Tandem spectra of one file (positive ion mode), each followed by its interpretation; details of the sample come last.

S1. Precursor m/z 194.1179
80.050 4 C5H6N+
107.049 2 C7H7O+ loss of C4H9NO
121.089 2
124.051 1
131.050 1 C9H7O+ loss of C2H9NO
134.097 2 C9H12N+ loss of C2H4O2
135.044 15 C8H7O2+ loss of C3H9N
136.076 1 C8H10NO+ loss of C3H6O
148.076 1 C9H10NO+ loss of C2H6O
148.112 17 C10H14N+ loss of CH2O2
162.055 1
162.092 4 C10H12NO+ loss of CH4O
166.087 3 C9H12NO2+ loss of C2H4
176.071 2
176.107 24 C11H14NO+ loss of H2O
176.143 3
194.118 100 precursor
Call: C11H16NO2+; most likely C11H15NO2 as [M+H]+. No structure assigned. It comes off at 2.2 min.

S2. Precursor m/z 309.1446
81.070 3 C6H9+
84.081 2 C5H10N+
85.065 3 C5H9O+
105.070 2 C8H9+
111.044 2 C6H7O2+
115.039 3 C5H7O3+
119.086 2 C9H11+
123.080 2 C8H11O+
124.076 3 C7H10NO+
133.102 2 C10H13+
161.096 2 C11H13O+
184.098 2 C9H14NO3+
220.097 2 C12H14NO3+ loss of C3H7NO2
228.066 3 C13H10NO3+ loss of C2H11NO2
232.097 2 C13H14NO3+ loss of C2H7NO2
232.120 2
245.092 2 C13H13N2O3+ loss of C2H8O2
245.128 3 C14H17N2O2+ loss of CH2O2 + H2O
246.076 4 C13H12NO4+ loss of C2H9NO
246.113 3 C14H16NO3+ loss of CH5NO2
248.093 2 C13H14NO4+ loss of C2H7NO
249.126 4
263.104 6 C13H15N2O4+ loss of C2H6O
263.140 5 C14H19N2O3+ loss of CH2O2
264.086 4 C13H14NO5+ loss of C2H7N
264.123 2 C14H18NO4+ loss of CH3NO
265.156 2 C14H21N2O3+ loss of CO2
273.123 5 C15H17N2O3+ loss of 2 H2O
274.072 6
277.118 3 C14H17N2O4+ loss of CH4O
279.145 2
291.098 16
291.135 22 C15H19N2O4+ loss of H2O
292.082 8
292.120 6
309.146 100 precursor
Call: The ion is C15H21N2O5+. It comes off at 2.3 min.

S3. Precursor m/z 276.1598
84.081 1 C5H10N+
85.029 6 C4H5O2+
99.044 4 C5H7O2+
126.055 1 C6H8NO2+
128.071 1 C6H10NO2+
129.055 1 C6H9O3+
152.071 1 C8H10NO2+
214.159 1 C15H20N+ loss of CH2O3
216.103 1 C13H14NO2+ loss of C3H8O
216.141 1
230.119 1 C14H16NO2+ loss of C2H6O
232.135 1 C14H18NO2+ loss of C2H4O
244.118 1
258.150 3 C16H20NO2+ loss of H2O
259.110 1
259.144 1
276.160 100 precursor
Call: The ion is C16H22NO3+. It comes off at 2.4 min.

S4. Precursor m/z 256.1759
89.060 100 C4H9O2+ (*CCOCCO)
133.086 66 C6H13O3+ (*CCOCCOCCO)
151.097 6 C6H15O4+ (*OCCOCCOCCO)
177.112 10 C8H17O4+ (*CCOCCOCCOCCO)
195.123 4 C8H19O5+ (*OCCOCCOCCOCCO)
239.149 67 C10H23O6+ loss of NH3
Call: [M+NH4]+ of C10H22O6: pentaethylene glycol, OCCOCCOCCOCCOCCO. Class: Organooxygen compounds. It comes off at 2.4 min.
Structure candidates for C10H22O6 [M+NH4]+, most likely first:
pentaethylene glycol, OCCOCCOCCOCCOCCO, p=91%
not listed, p=9%

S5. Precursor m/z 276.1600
84.081 1 C5H10N+
85.029 6 C4H5O2+
86.097 1 C5H12N+
99.044 20 C5H7O2+
111.045 1 C6H7O2+
115.076 2 C6H11O2+
125.060 1 C7H9O2+
152.071 1 C8H10NO2+
159.066 3
184.098 1 C9H14NO3+ loss of C7H8
216.139 1 C14H18NO+ loss of C2H4O2
230.119 1
232.132 1
232.170 1 C15H22NO+ loss of CO2
244.118 1
258.115 1
258.149 3 C16H20NO2+ loss of H2O
276.160 100 precursor
Call: The ion is C16H22NO3+. It comes off at 2.2 min.

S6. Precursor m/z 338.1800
82.065 7 C5H8N+
83.049 7 C5H7O+
84.045 9 C4H6NO+
84.081 5 C5H10N+
85.029 11 C4H5O2+
87.044 14 C4H7O2+
88.076 6 C4H10NO+
94.065 5 C6H8N+
95.049 5 C6H7O+
98.060 11 C5H8NO+
99.044 7 C5H7O2+
100.076 8 C5H10NO+
101.060 8 C5H9O2+
110.060 7 C6H8NO+
112.076 5 C6H10NO+
113.060 6 C6H9O2+
124.076 5 C7H10NO+
128.071 17 C6H10NO2+
130.086 34 C6H12NO2+
138.055 9 C7H8NO2+
142.087 11 C7H12NO2+
144.102 8 C7H14NO2+
146.081 100 C6H12NO3+
160.097 32 C7H14NO3+
260.092 4
288.144 16 C13H22NO6+ loss of CH6O2
292.122 7
302.105 7
306.101 5
306.155 63 C13H24NO7+ loss of CH4O
320.118 15
320.157 9
321.110 12
321.138 10
Call: C14H28NO8+; most likely C14H27NO8 as [M+H]+. No structure assigned. It comes off at 2.2 min.

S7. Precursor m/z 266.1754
84.081 1 C5H10N+
85.029 1 C4H5O2+
99.044 1 C5H7O2+
101.060 1 C5H9O2+
110.097 1 C7H12N+
127.039 4 C6H7O3+
136.062 1
138.128 1 C9H16N+
146.082 1 C6H12NO3+
157.050 1
159.084 1
162.078 2
164.144 3 C11H18N+
174.077 1
174.092 1
176.107 1 C11H14NO+ loss of C4H10O2
180.139 1 C11H18NO+ loss of C4H6O2
188.057 1
198.113 1 C10H16NO3+ loss of C5H8
199.061 1
202.123 1 C13H16NO+ loss of C2H8O2
204.102 1 C12H14NO2+ loss of C3H10O
206.067 2
206.118 3 C12H16NO2+ loss of C3H8O
206.155 1 C13H20NO+ loss of C2H4O2
207.114 1
220.098 1
220.134 1 C13H18NO2+ loss of C2H6O
221.130 1
222.113 1 C12H16NO3+ loss of C3H8
234.113 1
248.093 1
248.129 3
248.166 2 C15H22NO2+ loss of H2O
249.125 2
266.176 100 precursor
Call: The ion is C15H24NO3+. It comes off at 2.2 min.

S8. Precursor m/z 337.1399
84.081 4 C5H10N+
85.029 2 C4H5O2+
86.097 3 C5H12N+
87.044 2 C4H7O2+
98.060 1 C5H8NO+
99.044 3 C5H7O2+
101.060 2 C5H9O2+
111.044 2 C6H7O2+
120.081 3 C8H10N+
125.060 2 C7H9O2+
129.102 2 C6H13N2O+
145.101 2 C11H13+
168.066 1 C8H10NO3+
177.102 3 C10H13N2O+
185.096 2 C13H13O+
205.098 3 C11H13N2O2+
241.099 1 C14H13N2O2+ loss of C2H8O4
245.116 2
259.108 3 C14H15N2O3+ loss of C2H6O3
273.123 5 C15H17N2O3+ loss of CH2O2 + H2O
274.108 3 C15H16NO4+ loss of CH5NO2
275.140 8 C15H19N2O3+ loss of CH2O3
277.118 5 C14H17N2O4+ loss of C2H4O2
277.154 3
287.102 6
291.095 2
291.134 7 C15H19N2O4+ loss of CH2O2
293.149 2 C15H21N2O4+ loss of CO2
301.118 11 C16H17N2O4+ loss of 2 H2O
305.113 7 C15H17N2O5+ loss of CH4O
319.090 4
319.129 26 C16H19N2O5+ loss of H2O
319.166 5
320.117 6
320.159 2
337.140 100 precursor
Call: The ion is C16H21N2O6+. It comes off at 2.3 min.

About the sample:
Source given for the study: environmental samples
MS platform: Q Exactive
Material: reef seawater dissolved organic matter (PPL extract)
Setting: coral reef, Moorea
Extract: solid-phase extraction (PPL)
Title: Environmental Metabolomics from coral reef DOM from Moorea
